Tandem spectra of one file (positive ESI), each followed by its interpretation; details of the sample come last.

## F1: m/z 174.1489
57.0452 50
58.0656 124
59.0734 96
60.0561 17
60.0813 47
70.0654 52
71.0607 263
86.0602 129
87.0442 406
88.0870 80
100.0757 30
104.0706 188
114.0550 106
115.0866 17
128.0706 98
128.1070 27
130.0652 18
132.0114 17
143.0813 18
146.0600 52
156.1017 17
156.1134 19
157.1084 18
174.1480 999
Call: Ion C9H20NO2+, likely [M+H]+ of C9H19NO2; structure open. (p = 0.98). Retention 0.5 min.
Structure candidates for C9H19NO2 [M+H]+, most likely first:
  4-(pentan-2-ylamino)butanoic acid, CCCC(C)NCCCC(=O)O: 0.44
  4-(pentylamino)butanoic acid, CCCCCNCCCC(=O)O: 0.05
  something else: 0.51
Annotated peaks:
  58.0656 C3H8N+
  60.0813 C3H10N+
  70.0654 C4H8N+
  86.0602 C4H8NO+ (C5H12O lost)
  87.0442 C4H7O2+ (C5H13N lost)
  100.0757 C5H10NO+ (C4H10O lost)
  104.0706 C4H10NO2+ (C5H10 lost)
  128.1070 C7H14NO+ (C2H6O lost)
  174.1480 C9H20NO2+ (precursor)

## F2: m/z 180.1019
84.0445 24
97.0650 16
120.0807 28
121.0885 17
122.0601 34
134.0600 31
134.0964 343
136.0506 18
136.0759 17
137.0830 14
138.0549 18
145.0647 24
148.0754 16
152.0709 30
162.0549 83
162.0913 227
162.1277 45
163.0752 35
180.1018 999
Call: Ion C10H14NO2+, likely [M+H]+ of C10H13NO2; structure open. (p = 0.79). Retention 0.5 min.
Annotated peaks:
  84.0445 C4H6NO+ (C6H8O lost)
  97.0650 C6H9O+ (C4H5NO lost)
  120.0807 C8H10N+ (C2H4O2 lost)
  122.0601 C7H8NO+ (C3H6O lost)
  134.0600 C8H8NO+ (C2H6O lost)
  134.0964 C9H12N+ (CH2O2 lost)
  136.0759 C8H10NO+ (C2H4O lost)
  138.0549 C7H8NO2+ (C3H6 lost)
  145.0647 C10H9O+ (H2O + NH3 lost)
  148.0754 C9H10NO+ (CH4O lost)
  152.0709 C8H10NO2+ (C2H4 lost)
  162.0913 C10H12NO+ (H2O lost)
  163.0752 C10H11O2+ (NH3 lost)
  180.1018 C10H14NO2+ (precursor)

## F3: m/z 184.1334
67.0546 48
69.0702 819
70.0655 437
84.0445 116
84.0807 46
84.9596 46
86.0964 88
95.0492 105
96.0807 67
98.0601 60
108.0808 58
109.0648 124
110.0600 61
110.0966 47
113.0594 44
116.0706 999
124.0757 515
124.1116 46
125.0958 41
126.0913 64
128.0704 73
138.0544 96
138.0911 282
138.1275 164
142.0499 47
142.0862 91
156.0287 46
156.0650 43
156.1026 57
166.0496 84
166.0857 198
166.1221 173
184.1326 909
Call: Ion formula C10H18NO2+; adduct and structure open. (p = 1.00). Retention 0.6 min.
Annotated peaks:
  67.0546 C5H7+
  69.0702 C5H9+
  70.0655 C4H8N+
  84.0445 C4H6NO+
  84.0807 C5H10N+
  86.0964 C5H12N+ (C5H6O2 lost)
  95.0492 C6H7O+ (C4H11NO lost)
  96.0807 C6H10N+ (C4H8O2 lost)
  98.0601 C5H8NO+ (C5H10O lost)
  108.0808 C7H10N+ (C3H8O2 lost)
  109.0648 C7H9O+ (C3H9NO lost)
  110.0600 C6H8NO+ (C4H10O lost)
  110.0966 C7H12N+ (C3H6O2 lost)
  113.0594 C6H9O2+ (C4H9N lost)
  116.0706 C5H10NO2+ (C5H8 lost)
  124.0757 C7H10NO+ (C3H8O lost)
  124.1116 C8H14N+ (C2H4O2 lost)
  125.0958 C8H13O+ (C2H5NO lost)
  126.0913 C7H12NO+ (C3H6O lost)
  128.0704 C6H10NO2+ (C4H8 lost)
  138.0911 C8H12NO+ (C2H6O lost)
  138.1275 C9H16N+ (CH2O2 lost)
  142.0862 C7H12NO2+ (C3H6 lost)
  156.1026 C8H14NO2+ (C2H4 lost)
  166.1221 C10H16NO+ (H2O lost)
  184.1326 C10H18NO2+ (precursor)

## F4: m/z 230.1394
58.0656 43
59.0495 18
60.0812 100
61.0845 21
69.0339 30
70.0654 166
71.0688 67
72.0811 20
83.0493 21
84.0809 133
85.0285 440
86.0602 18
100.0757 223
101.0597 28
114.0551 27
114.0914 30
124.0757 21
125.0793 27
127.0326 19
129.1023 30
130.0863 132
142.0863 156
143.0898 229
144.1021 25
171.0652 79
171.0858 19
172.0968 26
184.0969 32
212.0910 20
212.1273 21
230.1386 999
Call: Fragments are those of a acylcarnitine. Mass fits CAR 4:1, C11H19NO4, as [M+H]+. Retention 0.5 min.
Annotated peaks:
  58.0656 C3H8N+
  59.0495 C3H7O+
  60.0812 C3H10N+
  69.0339 C4H5O+
  70.0654 C4H8N+
  72.0811 C4H10N+
  83.0493 C5H7O+
  84.0809 C5H10N+
  85.0285 C4H5O2+
  86.0602 C4H8NO+
  100.0757 C5H10NO+
  101.0597 C5H9O2+
  114.0551 C5H8NO2+
  114.0914 C6H12NO+
  124.0757 C7H10NO+
  130.0863 C6H12NO2+
  142.0863 C7H12NO2+ (C4H8O2 lost)
  144.1021 C7H14NO2+ (C4H6O2 lost)
  171.0652 C8H11O4+ (C3H9N lost)
  172.0968 C8H14NO3+ (C3H6O lost)
  184.0969 C9H14NO3+ (C2H6O lost)
  212.1273 C11H18NO3+ (H2O lost)
  230.1386 C11H20NO4+ (precursor)

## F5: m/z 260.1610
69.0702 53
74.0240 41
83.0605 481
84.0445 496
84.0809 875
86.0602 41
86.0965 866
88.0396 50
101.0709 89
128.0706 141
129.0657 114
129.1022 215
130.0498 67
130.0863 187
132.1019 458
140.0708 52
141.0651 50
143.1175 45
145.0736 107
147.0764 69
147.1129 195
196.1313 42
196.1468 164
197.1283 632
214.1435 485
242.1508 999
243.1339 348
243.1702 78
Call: Ion C11H22N3O4+, likely [M+H]+ of C11H21N3O4; structure open. Class: Carboxylic acids and derivatives. (p = 0.99). Retention 0.6 min.
Annotated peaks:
  69.0702 C5H9+
  74.0240 C2H4NO2+
  83.0605 C4H7N2+
  84.0445 C4H6NO+
  84.0809 C5H10N+
  86.0602 C4H8NO+
  86.0965 C5H12N+
  88.0396 C3H6NO2+
  101.0709 C4H9N2O+
  128.0706 C6H10NO2+
  129.0657 C5H9N2O2+
  129.1022 C6H13N2O+
  130.0498 C5H8NO3+
  130.0863 C6H12NO2+
  132.1019 C6H14NO2+
  140.0708 C7H10NO2+
  141.0651 C6H9N2O2+
  143.1175 C7H15N2O+
  147.0764 C5H11N2O3+
  197.1283 C10H17N2O2+ (CH5NO2 lost)
  242.1508 C11H20N3O3+ (H2O lost)
  243.1339 C11H19N2O4+ (NH3 lost)

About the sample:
Source given for the study: environmental samples
Acquired on: Q Exactive
Preparation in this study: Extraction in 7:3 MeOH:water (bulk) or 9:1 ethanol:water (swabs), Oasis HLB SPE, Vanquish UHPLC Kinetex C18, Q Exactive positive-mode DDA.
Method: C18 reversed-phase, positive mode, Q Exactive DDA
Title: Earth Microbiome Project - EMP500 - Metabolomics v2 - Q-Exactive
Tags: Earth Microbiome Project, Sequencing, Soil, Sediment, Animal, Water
